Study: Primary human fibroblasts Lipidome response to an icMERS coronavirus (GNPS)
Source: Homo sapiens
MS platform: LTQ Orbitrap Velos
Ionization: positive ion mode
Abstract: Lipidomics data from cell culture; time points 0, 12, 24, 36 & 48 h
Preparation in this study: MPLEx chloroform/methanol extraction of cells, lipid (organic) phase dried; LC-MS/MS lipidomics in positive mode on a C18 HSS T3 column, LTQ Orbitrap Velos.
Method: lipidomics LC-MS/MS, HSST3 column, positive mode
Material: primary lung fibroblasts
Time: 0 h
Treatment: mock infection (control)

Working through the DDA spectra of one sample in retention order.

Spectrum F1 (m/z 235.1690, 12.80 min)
m/z = 95.0854 | I = 2.8 | ion = C7H11+ / m/z = 97.1011 | I = 13.0 | ion = C7H13+ / m/z = 123.0438 | I = 7.5 | ion = C7H7O2+ / m/z = 123.1166 | I = 3.0 | ion = C9H15+ / m/z = 135.0801 | I = 3.2 | ion = C9H11O+ / m/z = 135.1164 | I = 2.7 | ion = C10H15+ / m/z = 137.0593 | I = 5.0 | ion = C8H9O2+ loss of C7H14 / m/z = 137.0958 | I = 2.9 | ion = C9H13O+ loss of C6H10O / m/z = 147.1164 | I = 2.8 | ion = C11H15+ loss of C4H8O2 / m/z = 151.0749 | I = 7.7 | ion = C9H11O2+ loss of C6H12 / m/z = 161.0957 | I = 5.5 | ion = C11H13O+ loss of C4H10O / m/z = 161.1321 | I = 2.7 | ion = C12H17+ loss of C3H6O2 / m/z = 165.0905 | I = 33.4 | ion = C10H13O2+ loss of C5H10 / m/z = 175.1115 | I = 3.3 | ion = C12H15O+ loss of C3H8O / m/z = 179.1061 | I = 8.6 | ion = C11H15O2+ loss of C4H8 / m/z = 179.1425 | I = 2.7 | ion = C12H19O+ loss of C3H4O / m/z = 189.1633 | I = 4.3 | ion = C14H21+ loss of CH2O2 / m/z = 193.1218 | I = 4.5 | ion = C12H17O2+ loss of C3H6 / m/z = 207.1737 | I = 4.1 | ion = C14H23O+ loss of CO / m/z = 217.1580 | I = 8.1 | ion = C15H21O+ loss of H2O / m/z = 217.1945 | I = 9.4 / m/z = 235.1686 | I = 100.0 | ion = C15H23O2+ (precursor)
Result: Ion formula C15H23O2+; adduct and structure open.

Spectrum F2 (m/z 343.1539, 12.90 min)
m/z = 95.0855 | I = 8.1 | ion = C7H11+ / m/z = 109.1006 | I = 9.0 | ion = C8H13+ / m/z = 119.0849 | I = 9.1 | ion = C9H11+ / m/z = 121.0284 | I = 15.0 | ion = C7H5O2+ / m/z = 121.0647 | I = 13.3 | ion = C8H9O+ / m/z = 121.1012 | I = 9.6 | ion = C9H13+ / m/z = 135.0799 | I = 19.5 | ion = C9H11O+ / m/z = 135.1164 | I = 8.8 | ion = C10H15+ / m/z = 149.0592 | I = 100.0 | ion = C9H9O2+ / m/z = 150.0625 | I = 34.5 / m/z = 151.0651 | I = 13.1 / m/z = 193.0859 | I = 8.3 | ion = C11H13O3+ / m/z = 203.0694 | I = 12.5 | ion = C12H11O3+ / m/z = 205.0854 | I = 22.1 | ion = C12H13O3+ / m/z = 219.1018 | I = 9.7 | ion = C13H15O3+ / m/z = 220.1032 | I = 16.6 / m/z = 221.0799 | I = 94.3 | ion = C12H13O4+ / m/z = 221.1052 | I = 16.4 / m/z = 240.2312 | I = 9.9 / m/z = 255.1210 | I = 9.0 | ion = C13H19O5+ loss of C7H4 / m/z = 325.2095 | I = 9.7 / m/z = 326.9815 | I = 13.7
Result: Ion C20H23O5+, likely [M+H]+ of C20H22O5; structure open.
Candidates for C20H22O5 [M+H]+, with the chance of each: CCOc1ccc(C(=O)C=Cc2cc(OC)c(OC)c(OC)c2)cc1: 0.21; CCc1ccc(C(=O)C=Cc2cc(OC)c(OC)c(OC)c2)c(O)c1: 0.03; none of these: 0.76

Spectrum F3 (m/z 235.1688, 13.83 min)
m/z = 97.1010 | I = 12.1 | ion = C7H13+ / m/z = 111.1165 | I = 3.5 | ion = C8H15+ / m/z = 123.0437 | I = 11.2 | ion = C7H7O2+ / m/z = 133.1007 | I = 4.1 | ion = C10H13+ / m/z = 137.0593 | I = 12.0 | ion = C8H9O2+ loss of C7H14 / m/z = 137.0957 | I = 3.0 | ion = C9H13O+ loss of C6H10O / m/z = 139.0748 | I = 3.0 | ion = C8H11O2+ loss of C7H12 / m/z = 147.0800 | I = 4.1 | ion = C10H11O+ loss of C5H12O / m/z = 149.0593 | I = 3.9 | ion = C9H9O2+ loss of C6H14 / m/z = 151.0749 | I = 26.1 | ion = C9H11O2+ loss of C6H12 / m/z = 151.1111 | I = 2.8 | ion = C10H15O+ loss of C5H8O / m/z = 161.0956 | I = 11.5 | ion = C11H13O+ loss of C4H10O / m/z = 165.0904 | I = 34.2 | ion = C10H13O2+ loss of C5H10 / m/z = 175.1112 | I = 7.4 | ion = C12H15O+ loss of C3H8O / m/z = 179.1060 | I = 20.2 | ion = C11H15O2+ loss of C4H8 / m/z = 179.1422 | I = 2.9 | ion = C12H19O+ loss of C3H4O / m/z = 189.1631 | I = 6.3 | ion = C14H21+ loss of CH2O2 / m/z = 193.1215 | I = 8.1 | ion = C12H17O2+ loss of C3H6 / m/z = 193.1580 | I = 3.4 | ion = C13H21O+ loss of C2H2O / m/z = 207.1736 | I = 9.0 | ion = C14H23O+ loss of CO / m/z = 217.1578 | I = 12.2 | ion = C15H21O+ loss of H2O / m/z = 235.1685 | I = 100.0 | ion = C15H23O2+ (precursor)
Result: Ion C15H23O2+, likely [M+H]+ of C15H22O2; structure open.

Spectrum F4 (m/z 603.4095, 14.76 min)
m/z = 121.0643 | I = 51.4 | ion = C8H9O+ / m/z = 131.0698 | I = 5.9 / m/z = 133.0854 | I = 100.0 | ion = C6H13O3+ / m/z = 135.0800 | I = 3.7 / m/z = 147.0798 | I = 28.0 | ion = C10H11O+ / m/z = 149.0954 | I = 9.5 / m/z = 163.1109 | I = 4.9 / m/z = 165.0902 | I = 35.7 | ion = C10H13O2+ / m/z = 175.0955 | I = 3.1 / m/z = 177.1113 | I = 15.2 | ion = C8H17O4+ / m/z = 191.1057 | I = 5.7 / m/z = 209.1161 | I = 9.9 | ion = C12H17O3+ / m/z = 233.1888 | I = 81.1 | ion = C16H25O+ / m/z = 259.2041 | I = 6.7 / m/z = 275.2355 | I = 3.5 / m/z = 277.2151 | I = 85.9 | ion = C18H29O2+
Result: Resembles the [M+H]+ spectrum of Nonoxynol-9 (CCCCCCCCCc1ccc(OCCOCCOCCOCCOCCOCCOCCOCCOCCO)cc1, m/z 617.4259); the precursor differs by -CH2. That gives C32H58O10 ([M+H]+). Most simply one CH2 fewer (demethylated form or lower homolog), position undetermined. The link is tentative.

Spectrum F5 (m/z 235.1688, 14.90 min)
m/z = 97.1010 | I = 10.1 | ion = C7H13+ / m/z = 111.1165 | I = 3.3 | ion = C8H15+ / m/z = 119.0852 | I = 2.1 | ion = C9H11+ / m/z = 123.0437 | I = 9.0 | ion = C7H7O2+ / m/z = 123.0801 | I = 1.8 | ion = C8H11O+ / m/z = 123.1165 | I = 1.8 | ion = C9H15+ / m/z = 133.1006 | I = 3.4 | ion = C10H13+ / m/z = 137.0592 | I = 11.0 | ion = C8H9O2+ loss of C7H14 / m/z = 137.0956 | I = 2.0 | ion = C9H13O+ loss of C6H10O / m/z = 139.0748 | I = 2.6 | ion = C8H11O2+ loss of C7H12 / m/z = 147.0800 | I = 4.4 | ion = C10H11O+ loss of C5H12O / m/z = 147.1164 | I = 1.9 | ion = C11H15+ loss of C4H8O2 / m/z = 151.0748 | I = 25.9 | ion = C9H11O2+ loss of C6H12 / m/z = 161.0955 | I = 8.8 | ion = C11H13O+ loss of C4H10O / m/z = 165.0904 | I = 29.2 | ion = C10H13O2+ loss of C5H10 / m/z = 175.1110 | I = 4.9 | ion = C12H15O+ loss of C3H8O / m/z = 179.1059 | I = 18.7 | ion = C11H15O2+ loss of C4H8 / m/z = 189.1630 | I = 4.6 | ion = C14H21+ loss of CH2O2 / m/z = 193.1215 | I = 9.6 | ion = C12H17O2+ loss of C3H6 / m/z = 207.1736 | I = 9.1 | ion = C14H23O+ loss of CO / m/z = 217.1578 | I = 10.5 | ion = C15H21O+ loss of H2O / m/z = 235.1684 | I = 100.0 | ion = C15H23O2+ (precursor)
Result: Ion formula C15H23O2+; adduct and structure open.

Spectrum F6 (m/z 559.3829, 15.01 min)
m/z = 121.0644 | I = 51.6 | ion = C8H9O+ / m/z = 131.0698 | I = 4.8 / m/z = 133.0855 | I = 100.0 | ion = C6H13O3+ / m/z = 147.0799 | I = 22.7 | ion = C10H11O+ / m/z = 149.0954 | I = 8.0 / m/z = 163.1110 | I = 4.3 / m/z = 165.0903 | I = 46.6 | ion = C10H13O2+ / m/z = 167.1060 | I = 3.2 / m/z = 177.1113 | I = 18.9 | ion = C8H17O4+ / m/z = 191.1059 | I = 4.9 / m/z = 209.1163 | I = 12.9 | ion = C12H17O3+ / m/z = 233.1889 | I = 70.2 | ion = C16H25O+ / m/z = 259.2045 | I = 5.2 / m/z = 277.2152 | I = 89.9 | ion = C18H29O2+ / m/z = 321.2412 | I = 3.2
Result: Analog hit: Nonoxynol-9 | CCCCCCCCCc1ccc(OCCOCCOCCOCCOCCOCCOCCOCCOCCO)cc1 | [M+H]+ | delta -58.0419 | -C3H6O. Likely C30H54O9, observed as [M+H]+. The formula is firmer than the structure.

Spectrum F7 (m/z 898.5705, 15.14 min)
m/z = 103.0387 | I = 100.0 | ion = C4H7O3+ / m/z = 121.0644 | I = 8.0 | ion = C8H9O+ / m/z = 133.0856 | I = 6.6 | ion = C6H13O3+ / m/z = 147.0646 | I = 8.9 | ion = C6H11O4+ / m/z = 147.0800 | I = 7.3 | ion = C10H11O+ / m/z = 165.0904 | I = 6.7 | ion = C10H13O2+ / m/z = 233.1890 | I = 22.6 | ion = C16H25O+ / m/z = 235.1167 | I = 3.0 / m/z = 277.2154 | I = 24.4 | ion = C18H29O2+
Result: Ion C44H84NO17+, likely [M+NH4]+ of C44H80O17; structure open.
Candidates for C44H80O17 [M+NH4]+, with the chance of each: CCCCCCCCc1ccc(OCCOCCOCCOCCOCCOCCOCCOCCOCCOCCOCCOCCOCCOCCOCC(=O)O)cc1: 0.19; CC(C)(C)CC(C)(C)c1ccc(OCCOCCOCCOCCOCCOCCOCCOCCOCCOCCOCCOCCOCCOCCOCC(=O)O)cc1 (in silico): 0.09; none of these: 0.72

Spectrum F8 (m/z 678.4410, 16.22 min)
m/z = 103.0388 | I = 100.0 | ion = C4H7O3+ / m/z = 121.0644 | I = 8.9 | ion = C8H9O+ / m/z = 133.0856 | I = 6.6 | ion = C6H13O3+ / m/z = 147.0647 | I = 11.5 | ion = C6H11O4+ / m/z = 147.0800 | I = 6.1 | ion = C10H11O+ / m/z = 165.0904 | I = 11.5 | ion = C10H13O2+ / m/z = 209.1163 | I = 3.9 / m/z = 233.1891 | I = 20.3 | ion = C16H25O+ / m/z = 235.1167 | I = 6.2 | ion = C10H19O6+ / m/z = 277.2155 | I = 32.1 | ion = C18H29O2+ / m/z = 678.4402 | I = 3.7 | ion = C34H64NO12+ (precursor)
Result: Ion C34H64NO12+, likely [M+NH4]+ of C34H60O12; structure open.
Candidates for C34H60O12 [M+NH4]+, with the chance of each: CC(C)(C)CC(C)(C)c1ccc(OCCOCCOCCOCCOCCOCCOCCOCCOCCOCC(=O)O)cc1 (in silico): 0.14; CCCCCCCCc1ccc(OCCOCCOCCOCCOCCOCCOCCOCCOCCOCC(=O)O)cc1: 0.14; none of these: 0.72
